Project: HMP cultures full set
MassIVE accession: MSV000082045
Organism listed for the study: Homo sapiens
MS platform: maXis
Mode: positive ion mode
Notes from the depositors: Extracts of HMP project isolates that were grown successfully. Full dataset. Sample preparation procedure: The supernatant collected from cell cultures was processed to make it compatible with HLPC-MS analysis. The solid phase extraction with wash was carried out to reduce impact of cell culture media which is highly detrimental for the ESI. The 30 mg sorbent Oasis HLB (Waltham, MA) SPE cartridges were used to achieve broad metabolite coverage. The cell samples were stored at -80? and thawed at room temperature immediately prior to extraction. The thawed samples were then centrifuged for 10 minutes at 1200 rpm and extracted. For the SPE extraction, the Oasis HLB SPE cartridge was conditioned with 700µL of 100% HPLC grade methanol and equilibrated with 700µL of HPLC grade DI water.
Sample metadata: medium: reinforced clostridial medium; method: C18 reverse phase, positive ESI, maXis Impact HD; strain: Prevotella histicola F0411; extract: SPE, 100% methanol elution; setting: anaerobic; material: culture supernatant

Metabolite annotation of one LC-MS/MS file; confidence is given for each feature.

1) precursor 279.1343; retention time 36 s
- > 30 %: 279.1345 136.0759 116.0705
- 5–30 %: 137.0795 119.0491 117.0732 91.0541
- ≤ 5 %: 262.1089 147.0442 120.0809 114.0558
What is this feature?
[M+H]+ of tyrosyl-proline (C14H18N2O4); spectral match. NC(Cc1ccc(O)cc1)C(=O)N1CCCC1C(=O)O. Compound class: Organic acids and derivatives / Carboxylic acids and derivatives.
Annotated peaks: 279.1345 = precursor | 147.0442 = C9H7O2+ loss of C5H12N2O2 | 136.0759 = C8H10NO+ tyrosine immonium | 120.0809 = C8H10N+ phenylalanine immonium | 119.0491 = C8H7O+ loss of C6H12N2O3 | 116.0705 = C5H10NO2+ (*N1CCCC1C(=O)O) | 114.0558 = C5H8NO2+ (*N1CCCC1C(=O)O) | 91.0541 = C7H7+ benzyl/tropylium

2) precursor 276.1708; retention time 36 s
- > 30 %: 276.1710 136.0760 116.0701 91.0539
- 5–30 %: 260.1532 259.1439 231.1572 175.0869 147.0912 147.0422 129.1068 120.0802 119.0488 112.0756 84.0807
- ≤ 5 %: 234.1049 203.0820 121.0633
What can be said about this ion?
The ion is C15H22N3O2+. Class: Carboxylic acids and derivatives. Confidence 0.99.
Annotated peaks: 276.1710 = precursor | 259.1439 = C15H19N2O2+ loss of NH3 | 203.0820 = C11H11N2O2+ loss of C4H11N | 175.0869 = C10H11N2O+ loss of C5H11NO | 147.0912 = C9H11N2+ loss of C6H11NO2 | 136.0760 = C8H10NO+ loss of C7H12N2O | 120.0802 = C8H10N+ loss of C7H12N2O2 | 119.0488 = C8H7O+ loss of C7H15N3O | 116.0701 = C5H10NO2+ loss of C10H12N2 | 112.0756 = C6H10NO+ loss of C9H12N2O | 91.0539 = C7H7+ loss of C8H15N3O2 | 84.0807 = C5H10N+ loss of C10H12N2O2
Candidates for C15H21N3O2 [M+H]+, with the chance of each: 0.22 3-(4-aminobutyl)-6-benzylpiperazine-2,5-dione, NCCCCC1NC(=O)C(Cc2ccccc2)NC1=O | 0.06 CC(C)C1(C)N=C(C(N)Cc2ccc(O)cc2)NC1=O | 0.72 none of these

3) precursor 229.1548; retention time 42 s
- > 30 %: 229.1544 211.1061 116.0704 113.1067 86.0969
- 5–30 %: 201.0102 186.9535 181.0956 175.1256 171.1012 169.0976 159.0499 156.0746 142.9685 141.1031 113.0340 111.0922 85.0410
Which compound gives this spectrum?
C11H21N2O3+; most likely C11H20N2O3 as [M+H]+. No structure assigned. Class: Carboxylic acids and derivatives. Confidence 0.92.
Annotated peaks: 229.1544 = precursor | 181.0956 = C9H13N2O2+ loss of C2H8O | 171.1012 = C9H15O3+ loss of C2H6N2 | 169.0976 = C8H13N2O2+ loss of C3H8O | 141.1031 = C7H13N2O+ loss of C4H8O2 | 116.0704 = C5H10NO2+ loss of C6H11NO | 113.1067 = C6H13N2+ loss of C5H8O3 | 113.0340 = C4H5N2O2+ loss of C7H16O | 111.0922 = C6H11N2+ loss of C5H10O3 | 86.0969 = C5H12N+ loss of C6H9NO3
Candidates for C11H20N2O3 [M+H]+, with the chance of each: 0.30 Leucylproline, CC(C)CC(N)C(=O)N1CCCC1C(=O)O | 0.15 H-Ile-Pro-OH, CCC(C)C(N)C(=O)N1CCCC1C(=O)O | 0.55 none of these

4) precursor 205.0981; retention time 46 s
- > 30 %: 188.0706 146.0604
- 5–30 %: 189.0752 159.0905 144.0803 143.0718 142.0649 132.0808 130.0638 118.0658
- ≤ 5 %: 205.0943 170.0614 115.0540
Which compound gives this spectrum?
C11H12N2O2, seen as [M+H]+. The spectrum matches Tryptophan, NC(Cc1c[nH]c2ccccc12)C(=O)O (MSI level 2). Alternative with the same formula: O=C(O)CNCc1c[nH]c2ccccc12. Compound class: Indoles and derivatives.
Annotated peaks: 205.0943 = precursor | 188.0706 = C11H10NO2+ loss of NH3 | 159.0905 = C10H11N2+ loss of CH2O2 | 146.0604 = C9H8NO+ loss of C2H5NO | 144.0803 = C10H10N+ loss of CH3NO2 | 142.0649 = C10H8N+ loss of CH5NO2 | 132.0808 = C9H10N+ loss of C2H3NO2 | 130.0638 = C9H8N+ loss of C2H5NO2 | 118.0658 = C8H8N+ loss of C3H5NO2 | 115.0540 = C9H7+ loss of C2H6N2O2

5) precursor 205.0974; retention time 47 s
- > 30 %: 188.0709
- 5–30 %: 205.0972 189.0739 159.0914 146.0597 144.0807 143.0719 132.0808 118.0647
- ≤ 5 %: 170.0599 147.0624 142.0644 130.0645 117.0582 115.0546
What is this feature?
Neutral formula C11H12N2O2 ([M+H]+); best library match Tryptophan, SMILES NC(Cc1c[nH]c2ccccc12)C(=O)O. Ambiguous: O=C(O)CNCc1c[nH]c2ccccc12 fits too. (Indoles and derivatives).
Annotated peaks: 205.0972 = precursor | 188.0709 = C11H10NO2+ loss of NH3 | 170.0599 = C11H8NO+ loss of H2O + NH3 | 159.0914 = C10H11N2+ loss of CH2O2 | 146.0597 = C9H8NO+ loss of C2H5NO | 144.0807 = C10H10N+ loss of CH3NO2 | 142.0644 = C10H8N+ loss of CH5NO2 | 132.0808 = C9H10N+ loss of C2H3NO2 | 130.0645 = C9H8N+ loss of C2H5NO2 | 118.0647 = C8H8N+ loss of C3H5NO2 | 115.0546 = C9H7+ loss of C2H6N2O2

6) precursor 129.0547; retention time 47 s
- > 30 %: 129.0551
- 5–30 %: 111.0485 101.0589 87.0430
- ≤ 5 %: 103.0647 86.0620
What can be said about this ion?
C6H9O3+; most likely C6H8O3 as [M+H]+. No structure assigned. Confidence 0.91.
Annotated peaks: 129.0551 = precursor | 101.0589 = C5H9O2+ loss of CO | 87.0430 = C4H7O2+ loss of C2H2O
Candidates for C6H8O3 [M+H]+, with the chance of each: 0.28 5-hydroxy-4-methyl-3-methylideneoxolan-2-one, C=C1C(=O)OC(O)C1C | 0.12 5-hydroxy-6-methyl-4H-pyran-3-one, CC1=C(O)CC(=O)CO1 | 0.09 3-hydroxy-2,4-dimethyl-2H-furan-5-one, CC1=C(O)C(C)OC1=O | 0.08 Furaneol, CC1=C(O)C(=O)C(C)O1 | 0.43 none of these

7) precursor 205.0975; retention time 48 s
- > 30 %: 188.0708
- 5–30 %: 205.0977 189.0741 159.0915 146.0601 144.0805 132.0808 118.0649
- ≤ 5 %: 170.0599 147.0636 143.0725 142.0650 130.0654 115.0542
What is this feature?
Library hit: Tryptophan; C11H12N2O2; [M+H]+; NC(Cc1c[nH]c2ccccc12)C(=O)O. The spectrum does not separate it from O=C(O)CNCc1c[nH]c2ccccc12. Compound class: Organoheterocyclic compounds / Indoles and derivatives.
Annotated peaks: 205.0977 = precursor | 188.0708 = C11H10NO2+ loss of NH3 | 170.0599 = C11H8NO+ loss of H2O + NH3 | 159.0915 = C10H11N2+ loss of CH2O2 | 146.0601 = C9H8NO+ loss of C2H5NO | 144.0805 = C10H10N+ loss of CH3NO2 | 142.0650 = C10H8N+ loss of CH5NO2 | 132.0808 = C9H10N+ loss of C2H3NO2 | 130.0654 = C9H8N+ loss of C2H5NO2 | 118.0649 = C8H8N+ loss of C3H5NO2 | 115.0542 = C9H7+ loss of C2H6N2O2

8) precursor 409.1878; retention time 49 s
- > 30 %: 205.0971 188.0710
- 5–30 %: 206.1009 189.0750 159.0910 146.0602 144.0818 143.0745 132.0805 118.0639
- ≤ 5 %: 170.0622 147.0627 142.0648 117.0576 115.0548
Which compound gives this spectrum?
The ion is C22H25N4O4+. Class: Indoles and derivatives. Confidence 0.99.
Annotated peaks: 205.0971 = C11H13N2O2+ | 188.0710 = C11H10NO2+ | 159.0910 = C10H11N2+ | 146.0602 = C9H8NO+ | 132.0805 = C9H10N+ | 118.0639 = C8H8N+

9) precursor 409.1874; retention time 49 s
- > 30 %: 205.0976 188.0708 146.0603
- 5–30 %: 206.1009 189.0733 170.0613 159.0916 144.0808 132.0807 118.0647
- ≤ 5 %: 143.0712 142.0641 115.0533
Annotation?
The ion is C22H25N4O4+. Class: Indoles and derivatives. Confidence 0.99.
Annotated peaks: 205.0976 = C11H13N2O2+ | 188.0708 = C11H10NO2+ | 159.0916 = C10H11N2+ | 146.0603 = C9H8NO+ | 144.0808 = C10H10N+ | 132.0807 = C9H10N+ | 118.0647 = C8H8N+

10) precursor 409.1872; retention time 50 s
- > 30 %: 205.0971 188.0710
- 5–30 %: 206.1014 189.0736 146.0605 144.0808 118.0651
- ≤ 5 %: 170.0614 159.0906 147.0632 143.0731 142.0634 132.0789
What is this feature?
The ion is C22H25N4O4+. Class: Indoles and derivatives. Confidence 0.99.
Annotated peaks: 205.0971 = C11H13N2O2+ | 188.0710 = C11H10NO2+ | 146.0605 = C9H8NO+ | 144.0808 = C10H10N+ | 118.0651 = C8H8N+

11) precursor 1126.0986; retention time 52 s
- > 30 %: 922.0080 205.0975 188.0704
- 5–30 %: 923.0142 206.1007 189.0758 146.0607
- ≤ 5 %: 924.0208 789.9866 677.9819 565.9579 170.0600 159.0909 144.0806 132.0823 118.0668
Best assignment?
Not annotated.

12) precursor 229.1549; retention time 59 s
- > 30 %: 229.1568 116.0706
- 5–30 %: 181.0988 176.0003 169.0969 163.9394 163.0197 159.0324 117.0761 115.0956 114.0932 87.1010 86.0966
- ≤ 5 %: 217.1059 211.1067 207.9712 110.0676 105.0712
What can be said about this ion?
C11H21N2O3+; most likely C11H20N2O3 as [M+H]+. No structure assigned. Class: Carboxylic acids and derivatives. Confidence 0.94.
Annotated peaks: 169.0969 = C8H13N2O2+ loss of C3H8O | 116.0706 = C5H10NO2+ loss of C6H11NO | 86.0966 = C5H12N+ loss of C6H9NO3
Candidates for C11H20N2O3 [M+H]+, with the chance of each: 0.13 H-Ile-Pro-OH, CCC(C)C(N)C(=O)N1CCCC1C(=O)O | 0.87 none of these

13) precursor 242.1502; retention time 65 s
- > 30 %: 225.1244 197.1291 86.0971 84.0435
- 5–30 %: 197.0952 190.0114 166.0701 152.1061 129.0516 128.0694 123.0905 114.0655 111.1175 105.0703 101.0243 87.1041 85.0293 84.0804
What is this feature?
C11H20N3O3+; most likely C11H19N3O3 as [M+H]+. No structure assigned. Class: Carboxylic acids and derivatives. Confidence 0.87.
Annotated peaks: 225.1244 = C11H17N2O3+ loss of NH3 | 197.1291 = C10H17N2O2+ loss of CH3NO | 152.1061 = C9H14NO+ loss of C2H6N2O2 | 128.0694 = C6H10NO2+ loss of C5H10N2O | 123.0905 = C7H11N2+ loss of C4H9NO3 | 114.0655 = C4H8N3O+ loss of C7H12O2 | 111.1175 = C8H15+ loss of C3H5N3O3 | 105.0703 = C8H9+ loss of C3H11N3O3 | 86.0971 = C5H12N+ loss of C6H8N2O3 | 85.0293 = C4H5O2+ loss of C7H15N3O | 84.0804 = C5H10N+ loss of C6H10N2O3 | 84.0435 = C4H6NO+ loss of C7H14N2O2
Candidates for C11H19N3O3 [M+H]+, with the chance of each: 0.11 CCC(C)C(NC(=O)C1CCC(=O)N1)C(N)=O (in silico) | 0.07 CC(C)CC(NC(=O)C1CCC(=O)N1)C(N)=O | 0.82 none of these

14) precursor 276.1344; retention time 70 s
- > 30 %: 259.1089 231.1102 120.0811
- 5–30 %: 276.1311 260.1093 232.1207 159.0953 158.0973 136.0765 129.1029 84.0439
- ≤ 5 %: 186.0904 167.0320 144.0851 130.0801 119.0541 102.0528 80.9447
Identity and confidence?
The ion is C14H18N3O3+. Class: Carboxylic acids and derivatives. Confidence 1.00.
Annotated peaks: 276.1311 = precursor | 259.1089 = C14H15N2O3+ loss of NH3 | 232.1207 = C13H16N2O2+• | 186.0904 = C12H12NO+ loss of C2H6N2O2 | 136.0765 = C8H10NO+ loss of C6H8N2O2 | 129.1029 = C6H13N2O+ loss of C8H5NO2 | 120.0811 = C8H10N+ loss of C6H8N2O3 | 84.0439 = C4H6NO+ loss of C10H12N2O2
Candidates for C14H17N3O3 [M+H]+, with the chance of each: 0.30 Cyclo(S-Phe-S-Gln), NC(=O)CCC1NC(=O)C(Cc2ccccc2)NC1=O | 0.70 none of these

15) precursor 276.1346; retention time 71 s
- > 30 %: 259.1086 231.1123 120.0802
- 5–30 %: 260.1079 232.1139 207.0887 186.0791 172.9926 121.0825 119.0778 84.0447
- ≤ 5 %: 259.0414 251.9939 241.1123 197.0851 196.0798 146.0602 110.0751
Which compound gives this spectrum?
The ion is C14H18N3O3+. Class: Carboxylic acids and derivatives. Confidence 1.00.
Annotated peaks: 259.1086 = C14H15N2O3+ loss of NH3 | 231.1123 = C13H15N2O2+ loss of CH3NO | 146.0602 = C9H8NO+ loss of C5H10N2O2 | 120.0802 = C8H10N+ loss of C6H8N2O3 | 84.0447 = C4H6NO+ loss of C10H12N2O2
Candidates for C14H17N3O3 [M+H]+, with the chance of each: 0.30 Cyclo(S-Phe-S-Gln), NC(=O)CCC1NC(=O)C(Cc2ccccc2)NC1=O | 0.70 none of these

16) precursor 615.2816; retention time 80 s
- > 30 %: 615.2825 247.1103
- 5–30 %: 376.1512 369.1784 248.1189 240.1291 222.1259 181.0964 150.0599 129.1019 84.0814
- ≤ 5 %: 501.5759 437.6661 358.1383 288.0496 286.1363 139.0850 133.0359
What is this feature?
C26H43N6O9S+; most likely C26H42N6O9S as [M+H]+. No structure assigned. Confidence 0.91.
Annotated peaks: 615.2825 = precursor | 240.1291 = C6H18N5O5+ | 181.0964 = C9H13N2O2+ | 129.1019 = C6H13N2O+ | 84.0814 = C5H10N+
Candidates for C26H42N6O9S [M+H]+, with the chance of each: 0.23 CSCCC(NC(=O)C1CCCN1C(=O)C(CCC(=O)O)NC(=O)C(CCCCN)NC(=O)C1CCC(=O)N1)C(=O)O (in silico) | 0.77 none of these

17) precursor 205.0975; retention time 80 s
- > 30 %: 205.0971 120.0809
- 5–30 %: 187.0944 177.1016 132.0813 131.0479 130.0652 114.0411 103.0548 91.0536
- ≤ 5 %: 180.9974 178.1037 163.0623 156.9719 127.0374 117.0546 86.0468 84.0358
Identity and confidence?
C11H13N2O2+; most likely C11H12N2O2 as [M+H]+. No structure assigned. Class: Carboxylic acids and derivatives. Confidence 0.95.
Annotated peaks: 205.0971 = precursor | 177.1016 = C10H13N2O+ loss of CO | 132.0813 = C9H10N+ loss of C2H3NO2 | 131.0479 = C9H7O+ loss of C2H6N2O | 130.0652 = C9H8N+ loss of C2H5NO2 | 120.0809 = C8H10N+ loss of C3H3NO2 | 103.0548 = C8H7+ loss of C3H6N2O2 | 91.0536 = C7H7+ loss of C4H6N2O2
Candidates for C11H12N2O2 [M+H]+, with the chance of each: 0.33 O=C1CNC(=O)C(Cc2ccccc2)N1 | 0.67 none of these

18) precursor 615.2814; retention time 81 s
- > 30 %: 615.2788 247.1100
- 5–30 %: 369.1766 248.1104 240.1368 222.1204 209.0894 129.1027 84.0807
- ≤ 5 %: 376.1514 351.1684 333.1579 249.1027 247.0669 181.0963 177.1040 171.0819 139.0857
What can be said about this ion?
C26H43N6O9S+; most likely C26H42N6O9S as [M+H]+. No structure assigned. Class: Polypeptides. Confidence 0.91.
Annotated peaks: 615.2788 = precursor | 351.1684 = C13H27N4O5S+ | 247.0669 = C7H11N4O6+ | 181.0963 = C9H13N2O2+ | 139.0857 = C7H11N2O+ | 129.1027 = C6H13N2O+ | 84.0807 = C5H10N+
Candidates for C26H42N6O9S [M+H]+, with the chance of each: 0.23 CSCCC(NC(=O)C1CCCN1C(=O)C(CCC(=O)O)NC(=O)C(CCCCN)NC(=O)C1CCC(=O)N1)C(=O)O (in silico) | 0.77 none of these

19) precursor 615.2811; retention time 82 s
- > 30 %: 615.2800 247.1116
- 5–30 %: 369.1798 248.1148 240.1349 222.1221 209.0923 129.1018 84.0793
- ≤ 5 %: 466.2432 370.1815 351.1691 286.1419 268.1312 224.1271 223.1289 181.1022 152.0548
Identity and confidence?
C26H43N6O9S+; most likely C26H42N6O9S as [M+H]+. No structure assigned. Class: Polypeptides. Confidence 0.91.
Annotated peaks: 615.2800 = precursor | 351.1691 = C13H27N4O5S+ | 222.1221 = C11H16N3O2+ | 209.0923 = C10H13N2O3+ | 152.0548 = C4H10NO5+ | 129.1018 = C6H13N2O+ | 84.0793 = C5H10N+
Candidates for C26H42N6O9S [M+H]+, with the chance of each: 0.23 CSCCC(NC(=O)C1CCCN1C(=O)C(CCC(=O)O)NC(=O)C(CCCCN)NC(=O)C1CCC(=O)N1)C(=O)O (in silico) | 0.77 none of these

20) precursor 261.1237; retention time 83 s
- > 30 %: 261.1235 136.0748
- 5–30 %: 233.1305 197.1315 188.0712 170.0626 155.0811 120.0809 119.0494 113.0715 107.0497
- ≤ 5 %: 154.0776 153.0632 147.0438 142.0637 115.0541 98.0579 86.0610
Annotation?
The ion is C14H17N2O3+. Class: Carboxylic acids and derivatives. Confidence 1.00.
Annotated peaks: 261.1235 = precursor | 188.0712 = C11H10NO2+ loss of C3H7NO | 155.0811 = C7H11N2O2+ loss of C7H6O | 154.0776 = C12H10+• | 147.0438 = C9H7O2+ loss of C5H10N2O | 142.0637 = C10H8N+ loss of C4H9NO3 | 136.0748 = C8H10NO+ loss of C6H7NO2 | 120.0809 = C8H10N+ loss of C6H7NO3 | 119.0494 = C8H7O+ loss of C6H10N2O2 | 115.0541 = C9H7+ loss of C5H10N2O3 | 113.0715 = C5H9N2O+ loss of C9H8O2 | 107.0497 = C7H7O+ loss of C7H10N2O2 | 86.0610 = C4H8NO+ loss of C10H9NO2

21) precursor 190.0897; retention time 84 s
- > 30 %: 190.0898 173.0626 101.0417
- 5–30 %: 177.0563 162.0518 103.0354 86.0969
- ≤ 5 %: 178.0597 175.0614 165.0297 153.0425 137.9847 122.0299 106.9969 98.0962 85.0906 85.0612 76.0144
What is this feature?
C8H16NO2S+; most likely C8H15NO2S as [M+H]+. No structure assigned. Class: Carboxylic acids and derivatives. Confidence 0.98.
Annotated peaks: 190.0898 = precursor | 173.0626 = C8H13O2S+ loss of NH3 | 101.0417 = C5H9S+ loss of C3H7NO2 | 98.0962 = C6H12N+ loss of C2H4O2S | 86.0969 = C5H12N+ loss of C3H4O2S

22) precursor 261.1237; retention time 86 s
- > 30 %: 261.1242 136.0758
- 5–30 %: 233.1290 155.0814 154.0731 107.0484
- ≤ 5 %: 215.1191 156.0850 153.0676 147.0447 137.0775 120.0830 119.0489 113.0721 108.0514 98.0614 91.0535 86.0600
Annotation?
[M+H]+ of C14H16N2O3. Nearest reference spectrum cyclo(tyrosyl-prolyl), O=C1C(Cc2ccc(O)cc2)N=C(O)C2CCCN12; the fit is partial, so an isomer is as likely. Class: Organic acids and derivatives / Carboxylic acids and derivatives.
Annotated peaks: 261.1242 = precursor | 233.1290 = C13H17N2O2+ loss of CO | 155.0814 = C7H11N2O2+ loss of C7H6O | 154.0731 = C7H10N2O2+• | 147.0447 = C9H7O2+ loss of C5H10N2O | 136.0758 = C8H10NO+ loss of C6H7NO2 | 119.0489 = C8H7O+ loss of C6H10N2O2 | 107.0484 = C7H7O+ loss of C7H10N2O2 | 91.0535 = C7H7+ loss of C7H10N2O3

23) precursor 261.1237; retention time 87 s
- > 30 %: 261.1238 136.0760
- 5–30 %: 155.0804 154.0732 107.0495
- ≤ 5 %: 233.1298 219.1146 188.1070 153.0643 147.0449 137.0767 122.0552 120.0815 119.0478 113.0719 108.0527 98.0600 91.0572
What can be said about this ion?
[M+H]+ of C14H16N2O3. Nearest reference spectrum cyclo(tyrosyl-prolyl), O=C1C(Cc2ccc(O)cc2)N=C(O)C2CCCN12; the fit is partial, so an isomer is as likely. Compound class: Organic acids and derivatives / Carboxylic acids and derivatives.
Annotated peaks: 261.1238 = precursor | 188.1070 = C12H14NO+ loss of C2H3NO2 | 155.0804 = C7H11N2O2+ loss of C7H6O | 154.0732 = C7H10N2O2+• | 153.0643 = C7H9N2O2+ loss of C7H8O | 136.0760 = C8H10NO+ loss of C6H7NO2 | 119.0478 = C8H7O+ loss of C6H10N2O2 | 107.0495 = C7H7O+ loss of C7H10N2O2 | 98.0600 = C5H8NO+ loss of C9H9NO2

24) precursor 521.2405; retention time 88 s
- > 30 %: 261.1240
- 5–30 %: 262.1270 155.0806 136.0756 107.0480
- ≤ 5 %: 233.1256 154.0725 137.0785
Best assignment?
The ion is C28H33N4O6+. Class: Carboxylic acids and derivatives. Confidence 1.00.
Annotated peaks: 261.1240 = C14H17N2O3+ | 155.0806 = C7H11N2O2+ | 136.0756 = C8H10NO+ | 107.0480 = C7H7O+

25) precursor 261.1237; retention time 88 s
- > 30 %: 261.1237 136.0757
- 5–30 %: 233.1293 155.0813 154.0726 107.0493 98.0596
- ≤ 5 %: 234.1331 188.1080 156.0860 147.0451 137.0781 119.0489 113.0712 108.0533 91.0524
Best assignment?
[M+H]+ of C14H16N2O3. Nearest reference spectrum cyclo(tyrosyl-prolyl), O=C1C(Cc2ccc(O)cc2)N=C(O)C2CCCN12; the fit is partial, so an isomer is as likely. Class: Carboxylic acids and derivatives.
Annotated peaks: 261.1237 = precursor | 233.1293 = C13H17N2O2+ loss of CO | 155.0813 = C7H11N2O2+ loss of C7H6O | 154.0726 = C7H10N2O2+• | 136.0757 = C8H10NO+ loss of C6H7NO2 | 119.0489 = C8H7O+ loss of C6H10N2O2 | 113.0712 = C5H9N2O+ loss of C9H8O2 | 107.0493 = C7H7O+ loss of C7H10N2O2 | 98.0596 = C5H8NO+ loss of C9H9NO2

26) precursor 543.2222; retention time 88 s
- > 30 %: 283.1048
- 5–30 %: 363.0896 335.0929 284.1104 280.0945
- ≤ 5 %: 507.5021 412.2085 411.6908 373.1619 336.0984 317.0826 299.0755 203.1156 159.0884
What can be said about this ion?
The ion is C28H32N4NaO6+. Class: Carboxylic acids and derivatives. Confidence 0.98.

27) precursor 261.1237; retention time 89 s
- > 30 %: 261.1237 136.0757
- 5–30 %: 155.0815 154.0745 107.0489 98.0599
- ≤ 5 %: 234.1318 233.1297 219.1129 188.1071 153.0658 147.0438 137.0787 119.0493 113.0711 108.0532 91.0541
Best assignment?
Formula C14H16N2O3, ion [M+H]+. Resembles cyclo(tyrosyl-prolyl) (O=C1C(Cc2ccc(O)cc2)N=C(O)C2CCCN12) but not peak for peak; possibly an isomer. Class: Organic acids and derivatives / Carboxylic acids and derivatives.
Annotated peaks: 261.1237 = precursor | 188.1071 = C12H14NO+ loss of C2H3NO2 | 155.0815 = C7H11N2O2+ loss of C7H6O | 153.0658 = C7H9N2O2+ loss of C7H8O | 147.0438 = C9H7O2+ loss of C5H10N2O | 136.0757 = C8H10NO+ loss of C6H7NO2 | 119.0493 = C8H7O+ loss of C6H10N2O2 | 113.0711 = C5H9N2O+ loss of C9H8O2 | 107.0489 = C7H7O+ loss of C7H10N2O2 | 98.0599 = C5H8NO+ loss of C9H9NO2 | 91.0541 = C7H7+ loss of C7H10N2O3

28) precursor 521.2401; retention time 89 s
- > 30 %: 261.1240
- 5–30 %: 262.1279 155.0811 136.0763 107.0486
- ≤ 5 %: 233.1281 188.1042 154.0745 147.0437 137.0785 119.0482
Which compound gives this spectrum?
The ion is C28H33N4O6+. Class: Carboxylic acids and derivatives. Confidence 1.00.
Annotated peaks: 261.1240 = C14H17N2O3+ | 233.1281 = C13H17N2O2+ | 155.0811 = C7H11N2O2+ | 136.0763 = C8H10NO+ | 107.0486 = C7H7O+

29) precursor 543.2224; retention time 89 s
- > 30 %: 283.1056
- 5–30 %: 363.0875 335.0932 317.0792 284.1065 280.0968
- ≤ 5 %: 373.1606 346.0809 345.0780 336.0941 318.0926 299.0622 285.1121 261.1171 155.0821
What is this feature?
The ion is C28H32N4NaO6+. Class: Carboxylic acids and derivatives. Confidence 0.98.
Annotated peaks: 363.0875 = C21H15O6+ loss of C7H17N4Na | 345.0780 = C13H14N4NaO6+ loss of C15H18 | 335.0932 = C12H16N4NaO6+ | 280.0968 = C17H14NO3+
